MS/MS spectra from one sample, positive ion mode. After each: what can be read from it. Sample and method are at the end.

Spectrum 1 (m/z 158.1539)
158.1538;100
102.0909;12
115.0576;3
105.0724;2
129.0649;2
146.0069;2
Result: Ion C9H20NO+, likely [M+H]+ of C9H19NO; structure open. Estimated probability 0.90. Retention time: 3.3 min.

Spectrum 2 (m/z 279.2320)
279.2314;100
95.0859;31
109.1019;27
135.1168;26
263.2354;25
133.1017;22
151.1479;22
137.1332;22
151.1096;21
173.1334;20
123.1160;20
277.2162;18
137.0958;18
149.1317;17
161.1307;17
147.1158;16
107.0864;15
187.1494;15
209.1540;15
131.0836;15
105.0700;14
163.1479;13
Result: Composition C18H31O2+; not identified further. Estimated probability 1.00. Retention time: 5.9 min.

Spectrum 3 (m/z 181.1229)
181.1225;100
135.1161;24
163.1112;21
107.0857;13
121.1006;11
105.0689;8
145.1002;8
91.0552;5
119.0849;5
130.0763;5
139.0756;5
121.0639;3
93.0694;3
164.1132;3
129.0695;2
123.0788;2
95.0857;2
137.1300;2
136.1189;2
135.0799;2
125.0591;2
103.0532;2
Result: Fragments: 163.1112 C11H15O+, 135.1161 C10H15+, 107.0857 C8H11+. [M+H]+ of C11H16O2. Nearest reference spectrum Dihydroactinidiolide, CC1(C)CCCC2(C)OC(=O)C=C12; the fit is partial, so an isomer is as likely. (Organoheterocyclic compounds / Benzofurans). Retention time: 3.3 min.

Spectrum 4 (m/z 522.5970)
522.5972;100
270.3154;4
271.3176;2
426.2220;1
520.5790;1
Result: Composition C36H76N+; not identified further. Likely class: Organonitrogen compounds. Estimated probability 0.99. Retention time: 12.2 min.

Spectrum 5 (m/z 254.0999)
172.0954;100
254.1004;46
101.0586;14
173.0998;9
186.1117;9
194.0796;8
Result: Ion C10H17NNaO5+, likely [M+Na]+ of C10H17NO5; structure open. Likely class: Carboxylic acids and derivatives. Estimated probability 0.91. Retention time: 9.5 min.
Ranked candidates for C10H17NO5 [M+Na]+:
  2-[acetyl(2-acetyloxyethyl)amino]ethyl acetate, CC(=O)OCCN(CCOC(C)=O)C(C)=O, p=0.42
  (2-acetamido-3-acetyloxybutyl) acetate, CC(=O)NC(COC(C)=O)C(C)OC(C)=O, p=0.04
  CC(=O)OCC(COC(C)=O)N(C)C(C)=O (in silico), p=0.03
  not listed, p=0.51

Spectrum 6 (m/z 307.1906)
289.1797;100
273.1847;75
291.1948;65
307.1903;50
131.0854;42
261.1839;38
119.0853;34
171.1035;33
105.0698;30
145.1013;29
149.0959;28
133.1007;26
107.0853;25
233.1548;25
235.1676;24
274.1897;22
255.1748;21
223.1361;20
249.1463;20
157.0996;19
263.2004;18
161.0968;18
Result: Fragment formulas: 289.1797 C18H25O3+, 131.0854 C10H11+. Composition C18H27O4+; not identified further. Estimated probability 1.00. Retention time: 3.4 min.

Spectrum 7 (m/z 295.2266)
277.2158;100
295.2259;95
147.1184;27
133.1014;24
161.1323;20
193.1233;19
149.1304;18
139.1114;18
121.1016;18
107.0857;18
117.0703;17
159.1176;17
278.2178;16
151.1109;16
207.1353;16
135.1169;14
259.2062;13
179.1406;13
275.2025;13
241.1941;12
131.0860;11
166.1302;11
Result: Composition C18H31O3+; not identified further. Estimated probability 1.00. Retention time: 5.6 min.

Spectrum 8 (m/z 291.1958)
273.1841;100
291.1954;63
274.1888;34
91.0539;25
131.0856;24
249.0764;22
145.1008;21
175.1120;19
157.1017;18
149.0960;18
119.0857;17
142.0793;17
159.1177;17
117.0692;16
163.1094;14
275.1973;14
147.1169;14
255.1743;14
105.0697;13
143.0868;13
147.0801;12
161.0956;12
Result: Composition C18H27O3+; not identified further. Estimated probability 1.00. Retention time: 3.3 min.
Ranked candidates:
  Ecklonialactone A, CCC1OC(=O)CCCCC=CCC=CC2C1CC1OC12 as [M+H]+, p=0.15
  9-J1-PhytoP, CCC1C(=O)C=CC1C=CC(O)CCCCCCCC(=O)O as [M+H-H2O]+, p=0.05
  not listed, p=0.80

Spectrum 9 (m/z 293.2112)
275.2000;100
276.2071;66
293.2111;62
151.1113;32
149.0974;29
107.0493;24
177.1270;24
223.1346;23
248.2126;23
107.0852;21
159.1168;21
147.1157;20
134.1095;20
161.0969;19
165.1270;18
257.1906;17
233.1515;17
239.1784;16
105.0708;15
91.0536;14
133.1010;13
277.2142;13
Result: Composition C18H29O3+; not identified further. Estimated probability 1.00. Retention time: 3.7 min.

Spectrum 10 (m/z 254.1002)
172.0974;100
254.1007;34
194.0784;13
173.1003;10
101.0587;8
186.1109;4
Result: Ion C10H17NNaO5+, likely [M+Na]+ of C10H17NO5; structure open. Likely class: Carboxylic acids and derivatives. Estimated probability 0.91. Retention time: 10.1 min.
Ranked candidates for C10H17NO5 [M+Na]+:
  2-[acetyl(2-acetyloxyethyl)amino]ethyl acetate, CC(=O)OCCN(CCOC(C)=O)C(C)=O, p=0.42
  (2-acetamido-3-acetyloxybutyl) acetate, CC(=O)NC(COC(C)=O)C(C)OC(C)=O, p=0.04
  CC(=O)OCC(COC(C)=O)N(C)C(C)=O (in silico), p=0.03
  not listed, p=0.51

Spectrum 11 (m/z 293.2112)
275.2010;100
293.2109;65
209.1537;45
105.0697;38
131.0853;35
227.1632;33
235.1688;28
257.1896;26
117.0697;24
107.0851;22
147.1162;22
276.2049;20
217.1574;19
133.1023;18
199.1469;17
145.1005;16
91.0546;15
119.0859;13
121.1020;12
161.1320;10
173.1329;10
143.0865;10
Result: Fragments: 275.2010 C18H27O2+, 235.1688 C15H23O2+, 227.1632 C13H23O3+, 209.1537 C13H21O2+, 131.0853 C10H11+, 105.0697 C8H9+. Composition C18H29O3+; not identified further. Estimated probability 1.00. Retention time: 4.9 min.

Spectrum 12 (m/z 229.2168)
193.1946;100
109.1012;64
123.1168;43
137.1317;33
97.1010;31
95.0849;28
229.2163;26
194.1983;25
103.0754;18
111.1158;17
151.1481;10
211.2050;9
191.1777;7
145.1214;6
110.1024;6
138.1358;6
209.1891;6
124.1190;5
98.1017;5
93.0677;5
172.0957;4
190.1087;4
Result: Composition C14H29O2+; not identified further. Estimated probability 1.00. Retention time: 7.2 min.

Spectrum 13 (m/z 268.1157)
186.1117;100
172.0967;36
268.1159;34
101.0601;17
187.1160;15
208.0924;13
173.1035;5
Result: Ion C11H19NNaO5+, likely [M+Na]+ of C11H19NO5; structure open. Likely class: Carboxylic acids and derivatives. Estimated probability 0.96. Retention time: 11.9 min.
Ranked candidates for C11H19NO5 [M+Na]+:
  CCC(=O)OCCN(CCOC(C)=O)C(C)=O (in silico), p=0.11
  2-[formyl(2-propanoyloxyethyl)amino]ethyl propanoate, CCC(=O)OCCN(C=O)CCOC(=O)CC, p=0.09
  not listed, p=0.80

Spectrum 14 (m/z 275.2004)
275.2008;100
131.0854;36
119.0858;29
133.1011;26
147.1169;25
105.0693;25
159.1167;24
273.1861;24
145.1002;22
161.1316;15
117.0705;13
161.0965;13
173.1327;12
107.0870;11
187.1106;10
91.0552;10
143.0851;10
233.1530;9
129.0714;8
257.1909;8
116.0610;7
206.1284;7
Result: Assigned ions: 159.1167 C12H15+, 147.1169 C11H15+, 133.1011 C10H13+, 131.0854 C10H11+, 119.0858 C9H11+, 105.0693 C8H9+. Composition C18H27O2+; not identified further. Estimated probability 1.00. Retention time: 3.5 min.

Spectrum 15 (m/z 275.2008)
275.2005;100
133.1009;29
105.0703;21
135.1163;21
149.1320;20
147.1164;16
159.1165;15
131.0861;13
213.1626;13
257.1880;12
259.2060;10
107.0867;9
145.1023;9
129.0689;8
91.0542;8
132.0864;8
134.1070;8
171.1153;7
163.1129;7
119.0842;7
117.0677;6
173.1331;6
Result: Composition C18H27O2+; not identified further. Estimated probability 1.00. May be an in-source fragment of scan 11. Retention time: 4.9 min.

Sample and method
Sample origin: Cyanobacteria
MS platform: maXis
Data set: Cyanobacteria Plate 32 33 34
